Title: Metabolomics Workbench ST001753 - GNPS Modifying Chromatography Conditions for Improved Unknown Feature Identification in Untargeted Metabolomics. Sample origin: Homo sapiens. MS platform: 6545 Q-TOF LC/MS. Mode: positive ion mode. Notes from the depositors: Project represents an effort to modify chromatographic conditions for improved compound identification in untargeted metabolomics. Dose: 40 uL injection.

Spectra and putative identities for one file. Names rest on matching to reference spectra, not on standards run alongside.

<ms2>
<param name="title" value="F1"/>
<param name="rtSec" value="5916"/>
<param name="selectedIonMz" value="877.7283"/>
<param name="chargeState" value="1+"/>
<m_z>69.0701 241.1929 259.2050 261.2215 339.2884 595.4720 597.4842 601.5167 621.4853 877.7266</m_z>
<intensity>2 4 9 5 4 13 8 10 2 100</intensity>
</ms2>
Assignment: Likely formula C57H96O6 ([M+H]+, ion C57H97O6+). Estimated probability 0.93.
Peak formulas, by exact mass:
  69.0701 = C5H9+
  259.2050 = C18H27O+
  261.2215 = C18H29O+
  339.2884 = C21H39O3+
  595.4720 = C39H63O4+
  601.5167 = C39H69O4+
  621.4853 = C41H65O4+
  877.7266 = precursor

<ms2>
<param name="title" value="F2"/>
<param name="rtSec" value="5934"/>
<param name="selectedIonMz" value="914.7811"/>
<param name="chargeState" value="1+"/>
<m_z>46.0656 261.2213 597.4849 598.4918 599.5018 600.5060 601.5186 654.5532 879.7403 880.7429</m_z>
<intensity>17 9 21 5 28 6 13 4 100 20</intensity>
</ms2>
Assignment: Ion formula C57H104NO7+; adduct and structure open. Class: Glycerolipids. Estimated probability 0.98.
Peak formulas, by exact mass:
  261.2213 = C18H29O+
  597.4849 = C39H65O4+
  599.5018 = C39H67O4+
  601.5186 = C39H69O4+
  879.7403 = C57H99O6+ loss of H2O + NH3

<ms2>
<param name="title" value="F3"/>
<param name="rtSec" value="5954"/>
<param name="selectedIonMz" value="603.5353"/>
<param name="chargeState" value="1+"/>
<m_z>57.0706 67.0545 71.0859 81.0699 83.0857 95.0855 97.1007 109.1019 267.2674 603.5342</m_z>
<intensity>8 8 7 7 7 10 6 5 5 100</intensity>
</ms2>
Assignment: Ion formula C39H71O4+; adduct and structure open. Estimated probability 1.00.
Peak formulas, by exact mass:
  57.0706 = C4H9+
  67.0545 = C5H7+
  71.0859 = C5H11+
  81.0699 = C6H9+
  83.0857 = C6H11+
  95.0855 = C7H11+
  97.1007 = C7H13+
  109.1019 = C8H13+
  267.2674 = C18H35O+
  603.5342 = precursor

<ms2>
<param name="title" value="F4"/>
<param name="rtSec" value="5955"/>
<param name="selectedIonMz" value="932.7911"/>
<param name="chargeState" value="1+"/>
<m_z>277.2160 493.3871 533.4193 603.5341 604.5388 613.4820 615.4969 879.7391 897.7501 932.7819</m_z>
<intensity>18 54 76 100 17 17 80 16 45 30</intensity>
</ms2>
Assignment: Tentative composition C57H106NO8+.
Peak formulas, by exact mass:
  277.2160 = C18H29O2+
  493.3871 = C30H53O5+
  533.4193 = C33H57O5+
  603.5341 = C39H71O4+
  615.4969 = C39H67O5+
  879.7391 = C57H99O6+ loss of 2 H2O + NH3
  897.7501 = C57H101O7+ loss of H2O + NH3
  932.7819 = precursor

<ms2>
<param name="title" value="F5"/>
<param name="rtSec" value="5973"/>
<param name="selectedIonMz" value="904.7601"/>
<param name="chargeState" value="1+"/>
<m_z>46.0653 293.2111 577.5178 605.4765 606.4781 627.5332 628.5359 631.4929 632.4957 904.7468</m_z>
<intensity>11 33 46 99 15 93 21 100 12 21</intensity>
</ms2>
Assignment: Ion formula C55H102NO8+; adduct and structure open. Estimated probability 0.99.
Peak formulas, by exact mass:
  293.2111 = C18H29O3+
  577.5178 = C37H69O4+
  605.4765 = C37H65O6+
  627.5332 = C41H71O4+
  631.4929 = C39H67O6+

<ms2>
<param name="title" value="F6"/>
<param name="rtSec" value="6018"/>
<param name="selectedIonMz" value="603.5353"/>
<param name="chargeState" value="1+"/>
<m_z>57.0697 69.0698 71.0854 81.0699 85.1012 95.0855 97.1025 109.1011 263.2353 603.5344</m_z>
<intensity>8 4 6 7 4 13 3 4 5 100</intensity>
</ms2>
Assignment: Ion formula C39H71O4+; adduct and structure open. Estimated probability 1.00.
Peak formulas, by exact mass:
  57.0697 = C4H9+
  69.0698 = C5H9+
  71.0854 = C5H11+
  81.0699 = C6H9+
  85.1012 = C6H13+
  95.0855 = C7H11+
  109.1011 = C8H13+
  603.5344 = precursor

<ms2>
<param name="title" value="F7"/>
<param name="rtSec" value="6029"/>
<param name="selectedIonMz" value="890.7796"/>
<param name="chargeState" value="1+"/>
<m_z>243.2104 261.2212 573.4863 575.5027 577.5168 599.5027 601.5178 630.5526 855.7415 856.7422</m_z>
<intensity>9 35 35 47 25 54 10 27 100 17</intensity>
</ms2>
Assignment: Likely formula C55H100O7 ([M+NH4]+, ion C55H104NO7+). Estimated probability 0.94.
Peak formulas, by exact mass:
  243.2104 = C18H27+
  261.2212 = C18H29O+
  573.4863 = C37H65O4+
  575.5027 = C37H67O4+
  577.5168 = C37H69O4+
  601.5178 = C39H69O4+
  855.7415 = C55H99O6+ loss of H2O + NH3

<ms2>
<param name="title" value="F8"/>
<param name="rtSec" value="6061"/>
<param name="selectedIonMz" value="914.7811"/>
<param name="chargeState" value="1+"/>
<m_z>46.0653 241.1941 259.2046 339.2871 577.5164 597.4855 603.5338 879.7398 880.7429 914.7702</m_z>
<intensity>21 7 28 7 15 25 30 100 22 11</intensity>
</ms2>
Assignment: Ion formula C57H104NO7+; adduct and structure open. Estimated probability 0.94.
Peak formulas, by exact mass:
  241.1941 = C18H25+
  259.2046 = C18H27O+
  577.5164 = C37H69O4+
  597.4855 = C39H65O4+
  603.5338 = C39H71O4+
  879.7398 = C57H99O6+ loss of H2O + NH3
  914.7702 = precursor

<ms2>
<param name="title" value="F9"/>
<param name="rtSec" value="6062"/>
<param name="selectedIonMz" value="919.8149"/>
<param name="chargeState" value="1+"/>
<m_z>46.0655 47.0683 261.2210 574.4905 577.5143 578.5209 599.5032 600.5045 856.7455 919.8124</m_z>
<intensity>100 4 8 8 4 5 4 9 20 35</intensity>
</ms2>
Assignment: No annotation.

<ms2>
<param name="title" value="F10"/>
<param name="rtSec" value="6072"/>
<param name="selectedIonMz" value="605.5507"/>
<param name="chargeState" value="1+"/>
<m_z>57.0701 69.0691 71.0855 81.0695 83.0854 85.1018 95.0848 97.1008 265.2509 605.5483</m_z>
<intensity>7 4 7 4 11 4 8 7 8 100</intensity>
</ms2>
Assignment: Likely formula C39H74O5 ([M+H-H2O]+, ion C39H73O4+). Class: Glycerolipids. Estimated probability 0.94.
Peak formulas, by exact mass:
  57.0701 = C4H9+
  69.0691 = C5H9+
  71.0855 = C5H11+
  81.0695 = C6H9+
  83.0854 = C6H11+
  85.1018 = C6H13+
  95.0848 = C7H11+
  97.1008 = C7H13+
  605.5483 = precursor

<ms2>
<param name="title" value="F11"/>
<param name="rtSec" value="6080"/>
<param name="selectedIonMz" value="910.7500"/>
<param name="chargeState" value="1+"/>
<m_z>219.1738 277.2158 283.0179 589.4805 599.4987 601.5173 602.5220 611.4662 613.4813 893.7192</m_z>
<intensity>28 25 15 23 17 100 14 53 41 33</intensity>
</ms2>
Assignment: Likely formula C57H96O7 ([M+NH4]+, ion C57H100NO7+). Estimated probability 0.92.
Peak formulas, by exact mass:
  219.1738 = C15H23O+
  277.2158 = C18H29O2+
  589.4805 = C37H65O5+
  601.5173 = C39H69O4+
  611.4662 = C39H63O5+
  613.4813 = C39H65O5+
  893.7192 = C57H97O7+ loss of NH3

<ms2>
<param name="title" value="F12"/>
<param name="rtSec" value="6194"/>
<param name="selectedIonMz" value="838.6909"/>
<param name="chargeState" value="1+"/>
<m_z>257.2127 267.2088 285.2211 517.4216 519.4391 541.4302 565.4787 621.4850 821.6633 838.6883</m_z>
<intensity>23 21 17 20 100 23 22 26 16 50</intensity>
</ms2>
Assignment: Ion formula C53H92NO6+; adduct and structure open. Class: Glycerolipids. Estimated probability 0.97.
Peak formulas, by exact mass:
  257.2127 = C18H27N+•
  285.2211 = C20H29O+
  519.4391 = C33H59O4+
  621.4850 = C41H65O4+
  821.6633 = C53H89O6+ loss of NH3
  838.6883 = precursor

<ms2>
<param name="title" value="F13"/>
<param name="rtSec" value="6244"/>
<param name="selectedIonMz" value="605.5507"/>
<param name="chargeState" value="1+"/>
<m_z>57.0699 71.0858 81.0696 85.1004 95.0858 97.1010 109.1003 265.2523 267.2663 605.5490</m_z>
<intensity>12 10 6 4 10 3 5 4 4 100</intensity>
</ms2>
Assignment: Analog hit: DG 34:1 | [M+H-H2O]+ | delta +28.0313 | +C2H4. Ion formula C39H73O4+. Probably C2H4 more (chain two carbons longer, or two methyls); the site is not known. Treat the relationship as a lead only.
Peak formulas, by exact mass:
  57.0699 = C4H9+
  71.0858 = C5H11+
  81.0696 = C6H9+
  85.1004 = C6H13+
  95.0858 = C7H11+
  97.1010 = C7H13+
  109.1003 = C8H13+
  265.2523 = C18H33O+
  605.5490 = precursor

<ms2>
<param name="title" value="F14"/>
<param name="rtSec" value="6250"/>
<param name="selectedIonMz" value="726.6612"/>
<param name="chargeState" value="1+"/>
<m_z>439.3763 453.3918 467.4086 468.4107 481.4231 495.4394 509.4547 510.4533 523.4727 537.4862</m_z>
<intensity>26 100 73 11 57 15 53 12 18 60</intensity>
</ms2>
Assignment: Level 3: TG 41:0 | C44H84O6 | [M+NH4]+.
Peak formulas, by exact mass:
  439.3763 = C27H51O4+
  453.3918 = C28H53O4+
  467.4086 = C29H55O4+
  481.4231 = C30H57O4+
  495.4394 = C31H59O4+
  509.4547 = C32H61O4+
  523.4727 = C33H63O4+
  537.4862 = C34H65O4+

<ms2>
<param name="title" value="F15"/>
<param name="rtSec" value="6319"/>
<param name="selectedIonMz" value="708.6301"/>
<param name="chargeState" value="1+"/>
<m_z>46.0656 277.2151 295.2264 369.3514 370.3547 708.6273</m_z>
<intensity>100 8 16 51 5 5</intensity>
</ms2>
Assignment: Level 4: C47H82NO3+.
Peak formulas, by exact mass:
  277.2151 = C18H29O2+
  295.2264 = C18H31O3+
  369.3514 = C27H45+
  708.6273 = precursor

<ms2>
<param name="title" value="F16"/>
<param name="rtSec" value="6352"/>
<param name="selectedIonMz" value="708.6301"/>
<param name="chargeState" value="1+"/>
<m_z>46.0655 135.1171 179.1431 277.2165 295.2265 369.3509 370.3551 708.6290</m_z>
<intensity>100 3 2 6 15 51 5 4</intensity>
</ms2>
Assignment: Level 4: C47H82NO3+.
Peak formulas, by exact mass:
  277.2165 = C18H29O2+
  295.2265 = C18H31O3+
  369.3509 = C27H45+
  708.6290 = precursor

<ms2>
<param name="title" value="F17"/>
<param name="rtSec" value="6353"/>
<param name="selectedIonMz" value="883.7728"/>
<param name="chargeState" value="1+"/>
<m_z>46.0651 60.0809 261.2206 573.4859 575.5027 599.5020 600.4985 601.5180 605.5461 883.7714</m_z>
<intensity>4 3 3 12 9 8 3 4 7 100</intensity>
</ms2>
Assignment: Tentative composition C55H104NaO6+.
Peak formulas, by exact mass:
  261.2206 = C18H29O+
  599.5020 = C37H68NaO4+
  605.5461 = C37H74NaO4+
  883.7714 = precursor

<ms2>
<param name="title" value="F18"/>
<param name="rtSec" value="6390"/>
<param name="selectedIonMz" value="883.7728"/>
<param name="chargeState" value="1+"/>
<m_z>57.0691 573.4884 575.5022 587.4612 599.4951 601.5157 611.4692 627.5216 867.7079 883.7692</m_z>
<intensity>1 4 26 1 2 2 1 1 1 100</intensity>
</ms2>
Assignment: Tentative composition C55H104NaO6+.
Peak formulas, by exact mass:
  57.0691 = C4H9+
  573.4884 = C37H65O4+
  587.4612 = C35H64NaO5+
  883.7692 = precursor

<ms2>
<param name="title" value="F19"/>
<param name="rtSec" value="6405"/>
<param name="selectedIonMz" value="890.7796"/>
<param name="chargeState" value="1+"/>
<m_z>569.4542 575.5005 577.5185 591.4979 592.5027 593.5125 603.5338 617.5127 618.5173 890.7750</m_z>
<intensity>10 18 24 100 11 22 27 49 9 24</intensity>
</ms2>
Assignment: Ion formula C55H104NO7+; adduct and structure open. Estimated probability 0.99.
Peak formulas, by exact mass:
  575.5005 = C37H67O4+
  577.5185 = C37H69O4+
  591.4979 = C37H67O5+
  593.5125 = C37H69O5+
  603.5338 = C39H71O4+
  617.5127 = C39H69O5+
  890.7750 = precursor

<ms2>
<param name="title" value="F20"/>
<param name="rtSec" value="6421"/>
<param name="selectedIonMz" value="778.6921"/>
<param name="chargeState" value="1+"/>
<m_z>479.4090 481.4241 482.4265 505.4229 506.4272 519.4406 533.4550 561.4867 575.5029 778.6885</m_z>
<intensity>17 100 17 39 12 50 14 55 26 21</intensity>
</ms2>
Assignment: Level 3: TG 45:2 | C48H88O6 | [M+NH4]+.
Peak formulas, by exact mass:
  479.4090 = C30H55O4+
  481.4241 = C30H57O4+
  505.4229 = C32H57O4+
  519.4406 = C33H59O4+
  533.4550 = C34H61O4+
  561.4867 = C36H65O4+
  575.5029 = C37H67O4+
  778.6885 = precursor

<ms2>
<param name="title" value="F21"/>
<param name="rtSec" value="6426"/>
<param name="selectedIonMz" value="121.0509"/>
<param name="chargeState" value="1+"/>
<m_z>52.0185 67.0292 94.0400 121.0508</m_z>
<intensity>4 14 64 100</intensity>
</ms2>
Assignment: Ion formula C5H5N4+; adduct and structure open. Estimated probability 1.00.
Peak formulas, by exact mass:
  52.0185 = C3H2N+ loss of C2H3N3
  67.0292 = C3H3N2+ loss of C2H2N2
  94.0400 = C4H4N3+ loss of HCN
  121.0508 = precursor

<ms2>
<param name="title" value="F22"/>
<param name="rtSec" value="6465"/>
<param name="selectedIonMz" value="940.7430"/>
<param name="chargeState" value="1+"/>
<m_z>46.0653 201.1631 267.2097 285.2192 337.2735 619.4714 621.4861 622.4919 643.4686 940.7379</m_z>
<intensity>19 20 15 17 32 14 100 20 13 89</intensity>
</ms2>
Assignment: The ion is best explained as C61H98NO6+.
Peak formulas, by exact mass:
  46.0653 = C2H8N+
  201.1631 = C15H21+
  267.2097 = C20H27+
  337.2735 = C21H37O3+
  619.4714 = C41H63O4+
  621.4861 = C41H65O4+
  643.4686 = C43H63O4+
  940.7379 = precursor

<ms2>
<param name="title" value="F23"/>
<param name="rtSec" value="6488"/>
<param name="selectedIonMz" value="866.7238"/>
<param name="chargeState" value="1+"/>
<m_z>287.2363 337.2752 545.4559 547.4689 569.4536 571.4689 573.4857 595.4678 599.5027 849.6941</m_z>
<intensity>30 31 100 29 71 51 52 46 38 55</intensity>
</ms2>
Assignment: Ion formula C55H96NO6+; adduct and structure open. Estimated probability 0.97.
Peak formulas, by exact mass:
  287.2363 = C20H31O+
  337.2752 = C24H35N+•
  545.4559 = C35H61O4+
  569.4536 = C37H61O4+
  571.4689 = C37H63O4+
  573.4857 = C37H65O4+
  599.5027 = C39H67O4+
  849.6941 = C55H93O6+ loss of NH3

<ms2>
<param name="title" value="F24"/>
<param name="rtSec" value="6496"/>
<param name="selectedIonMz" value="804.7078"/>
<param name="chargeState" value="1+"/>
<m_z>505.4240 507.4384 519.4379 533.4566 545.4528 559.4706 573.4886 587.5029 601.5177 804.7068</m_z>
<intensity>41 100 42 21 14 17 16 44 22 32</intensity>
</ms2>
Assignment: [M+NH4]+ of TG 47:3, C50H90O6 (rule-based lipid annotation).
Peak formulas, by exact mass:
  505.4240 = C32H57O4+
  507.4384 = C32H59O4+
  519.4379 = C33H59O4+
  533.4566 = C34H61O4+
  559.4706 = C36H63O4+
  573.4886 = C37H65O4+
  587.5029 = C38H67O4+
  601.5177 = C39H69O4+
  804.7068 = precursor

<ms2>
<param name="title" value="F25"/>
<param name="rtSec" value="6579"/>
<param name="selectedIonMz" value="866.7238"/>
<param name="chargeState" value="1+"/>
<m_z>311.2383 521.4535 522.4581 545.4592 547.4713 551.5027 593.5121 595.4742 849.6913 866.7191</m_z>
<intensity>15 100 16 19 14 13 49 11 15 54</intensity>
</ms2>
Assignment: Likely formula C55H92O6 ([M+NH4]+, ion C55H96NO6+). Estimated probability 0.95.
Peak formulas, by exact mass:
  521.4535 = C33H61O4+
  545.4592 = C38H59NO+•
  547.4713 = C35H63O4+
  551.5027 = C35H67O4+
  593.5121 = C37H69O5+
  866.7191 = precursor

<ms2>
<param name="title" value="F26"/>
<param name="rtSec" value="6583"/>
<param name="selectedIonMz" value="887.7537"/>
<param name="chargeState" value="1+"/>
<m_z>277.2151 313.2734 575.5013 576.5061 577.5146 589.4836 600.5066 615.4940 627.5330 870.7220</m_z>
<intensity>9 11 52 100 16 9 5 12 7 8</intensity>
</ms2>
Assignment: Not annotated.

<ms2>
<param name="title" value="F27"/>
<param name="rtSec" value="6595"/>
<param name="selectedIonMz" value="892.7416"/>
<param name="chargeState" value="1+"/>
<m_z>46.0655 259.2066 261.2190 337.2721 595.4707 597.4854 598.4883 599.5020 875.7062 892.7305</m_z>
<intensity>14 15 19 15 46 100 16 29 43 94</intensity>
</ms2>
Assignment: Ion formula C57H98NO6+; adduct and structure open. Class: Glycerolipids. Estimated probability 0.99.
Peak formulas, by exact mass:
  337.2721 = C21H37O3+
  595.4707 = C39H63O4+
  597.4854 = C39H65O4+
  599.5020 = C39H67O4+
  892.7305 = precursor

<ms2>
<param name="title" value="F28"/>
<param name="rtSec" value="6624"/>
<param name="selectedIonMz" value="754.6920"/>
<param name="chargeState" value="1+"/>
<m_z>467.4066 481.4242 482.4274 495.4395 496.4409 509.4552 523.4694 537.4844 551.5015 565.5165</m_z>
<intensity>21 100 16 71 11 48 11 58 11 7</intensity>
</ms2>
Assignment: Level 3: TG 43:0 | C46H88O6 | [M+NH4]+.
Peak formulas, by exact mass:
  481.4242 = C30H57O4+
  495.4395 = C31H59O4+
  509.4552 = C32H61O4+
  523.4694 = C33H63O4+
  551.5015 = C35H67O4+
  565.5165 = C36H69O4+

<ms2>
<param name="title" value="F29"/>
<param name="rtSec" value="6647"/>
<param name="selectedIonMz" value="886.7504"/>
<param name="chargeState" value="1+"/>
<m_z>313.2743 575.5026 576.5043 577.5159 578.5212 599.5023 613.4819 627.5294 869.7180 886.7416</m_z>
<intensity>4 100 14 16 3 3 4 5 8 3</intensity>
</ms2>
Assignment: Tentative composition C55H100NO7+.
Peak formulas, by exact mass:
  575.5026 = C37H67O4+
  577.5159 = C37H69O4+
  869.7180 = C55H97O7+ loss of NH3
  886.7416 = precursor

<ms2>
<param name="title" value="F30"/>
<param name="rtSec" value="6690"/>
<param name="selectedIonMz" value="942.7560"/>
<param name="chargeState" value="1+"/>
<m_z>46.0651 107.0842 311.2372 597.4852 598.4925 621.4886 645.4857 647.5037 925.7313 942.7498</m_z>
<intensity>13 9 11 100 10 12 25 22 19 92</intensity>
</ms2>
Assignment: Ion formula C61H100NO6+; adduct and structure open. Class: Glycerolipids. Estimated probability 0.99.
Peak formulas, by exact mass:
  311.2372 = C22H31O+
  597.4852 = C39H65O4+
  598.4925 = C39H66O4+•
  621.4886 = C41H65O4+
  645.4857 = C43H65O4+
  647.5037 = C43H67O4+
  942.7498 = precursor

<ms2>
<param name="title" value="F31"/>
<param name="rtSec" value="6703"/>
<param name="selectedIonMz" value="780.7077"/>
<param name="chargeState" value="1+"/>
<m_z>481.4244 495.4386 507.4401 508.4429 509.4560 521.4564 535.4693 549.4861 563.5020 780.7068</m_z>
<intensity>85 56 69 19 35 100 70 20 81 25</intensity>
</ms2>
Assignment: Level 3: TG 45:1 | C48H90O6 | [M+NH4]+.
Peak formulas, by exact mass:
  481.4244 = C30H57O4+
  495.4386 = C31H59O4+
  507.4401 = C32H59O4+
  509.4560 = C32H61O4+
  521.4564 = C33H61O4+
  535.4693 = C34H63O4+
  549.4861 = C35H65O4+
  563.5020 = C36H67O4+
  780.7068 = precursor

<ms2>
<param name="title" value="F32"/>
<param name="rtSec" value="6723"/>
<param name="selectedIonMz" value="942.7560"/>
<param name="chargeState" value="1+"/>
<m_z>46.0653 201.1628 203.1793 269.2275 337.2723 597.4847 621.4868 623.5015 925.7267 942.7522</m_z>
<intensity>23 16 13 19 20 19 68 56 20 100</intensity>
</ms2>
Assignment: Ion formula C61H100NO6+; adduct and structure open. Estimated probability 0.98.
Peak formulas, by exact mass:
  201.1628 = C15H21+
  203.1793 = C15H23+
  337.2723 = C21H37O3+
  597.4847 = C39H65O4+
  621.4868 = C41H65O4+
  623.5015 = C41H67O4+
  925.7267 = C61H97O6+ loss of NH3
  942.7522 = precursor

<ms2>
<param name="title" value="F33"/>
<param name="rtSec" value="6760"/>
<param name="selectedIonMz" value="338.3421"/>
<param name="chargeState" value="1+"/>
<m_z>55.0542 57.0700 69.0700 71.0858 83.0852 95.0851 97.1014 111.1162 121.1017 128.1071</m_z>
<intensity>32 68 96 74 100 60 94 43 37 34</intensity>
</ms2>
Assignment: Level 3: C22H43NO | [M+H]+ | FA 22:1 amide or isomer.
Peak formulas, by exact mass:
  55.0542 = C4H7+
  57.0700 = C4H9+
  69.0700 = C5H9+
  71.0858 = C5H11+
  83.0852 = C6H11+
  95.0851 = C7H11+
  97.1014 = C7H13+
  111.1162 = C8H15+
  121.1017 = C9H13+
  128.1071 = C7H14NO+

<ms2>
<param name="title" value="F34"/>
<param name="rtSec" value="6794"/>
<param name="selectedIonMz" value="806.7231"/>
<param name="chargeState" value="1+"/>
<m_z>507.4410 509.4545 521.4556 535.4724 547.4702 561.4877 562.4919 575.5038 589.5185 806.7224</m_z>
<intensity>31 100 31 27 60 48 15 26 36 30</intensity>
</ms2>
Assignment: Level 3: TG 47:2 | C50H92O6 | [M+NH4]+.
Peak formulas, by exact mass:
  507.4410 = C32H59O4+
  509.4545 = C32H61O4+
  521.4556 = C33H61O4+
  535.4724 = C34H63O4+
  547.4702 = C35H63O4+
  561.4877 = C36H65O4+
  575.5038 = C37H67O4+
  589.5185 = C38H69O4+
  806.7224 = precursor

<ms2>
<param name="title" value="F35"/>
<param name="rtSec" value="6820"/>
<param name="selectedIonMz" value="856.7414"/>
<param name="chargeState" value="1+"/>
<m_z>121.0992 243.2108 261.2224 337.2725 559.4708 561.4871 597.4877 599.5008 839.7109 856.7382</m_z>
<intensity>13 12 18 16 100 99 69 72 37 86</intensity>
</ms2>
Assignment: Lipid: TG 51:5 (C54H94O6, [M+NH4]+). Only the total of carbons and double bonds is known.
Peak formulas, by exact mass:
  243.2108 = C18H27+
  337.2725 = C21H37O3+
  559.4708 = C36H63O4+
  561.4871 = C36H65O4+
  597.4877 = C39H65O4+
  599.5008 = C39H67O4+
  839.7109 = C54H95O6+ loss of NH3
  856.7382 = precursor

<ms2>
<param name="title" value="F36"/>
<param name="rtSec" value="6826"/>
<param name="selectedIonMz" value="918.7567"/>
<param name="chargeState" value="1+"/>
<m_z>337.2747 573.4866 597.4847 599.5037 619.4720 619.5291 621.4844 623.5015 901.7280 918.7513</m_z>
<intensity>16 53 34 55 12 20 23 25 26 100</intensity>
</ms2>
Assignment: Ion formula C59H100NO6+; adduct and structure open. Estimated probability 0.99.
Peak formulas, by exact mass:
  337.2747 = C24H35N+•
  573.4866 = C37H65O4+
  597.4847 = C39H65O4+
  599.5037 = C39H67O4+
  619.4720 = C41H63O4+
  619.5291 = C39H71O5+
  621.4844 = C41H65O4+
  623.5015 = C41H67O4+
  901.7280 = C59H97O6+ loss of NH3
  918.7513 = precursor

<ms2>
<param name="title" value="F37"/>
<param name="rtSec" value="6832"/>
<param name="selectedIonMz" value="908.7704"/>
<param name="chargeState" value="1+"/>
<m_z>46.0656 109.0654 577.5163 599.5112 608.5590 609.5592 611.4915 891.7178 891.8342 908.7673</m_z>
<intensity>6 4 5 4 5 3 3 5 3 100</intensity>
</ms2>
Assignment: Tentative composition C58H102NO6+. Estimated probability 0.86.
Peak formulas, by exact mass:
  109.0654 = C7H9O+
  577.5163 = C37H69O4+
  608.5590 = C38H74NO4+
  609.5592 = C42H73O2+
  611.4915 = C39H65NO4+•
  908.7673 = precursor

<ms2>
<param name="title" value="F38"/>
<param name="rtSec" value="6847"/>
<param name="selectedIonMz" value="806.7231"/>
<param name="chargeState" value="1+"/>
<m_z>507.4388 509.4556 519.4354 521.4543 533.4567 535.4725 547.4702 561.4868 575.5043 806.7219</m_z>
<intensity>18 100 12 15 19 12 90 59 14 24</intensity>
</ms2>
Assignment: [M+NH4]+ of TG 47:2, C50H92O6 (rule-based lipid annotation).
Peak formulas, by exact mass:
  507.4388 = C32H59O4+
  509.4556 = C32H61O4+
  521.4543 = C33H61O4+
  533.4567 = C34H61O4+
  535.4725 = C34H63O4+
  547.4702 = C35H63O4+
  561.4868 = C36H65O4+
  575.5043 = C37H67O4+
  806.7219 = precursor
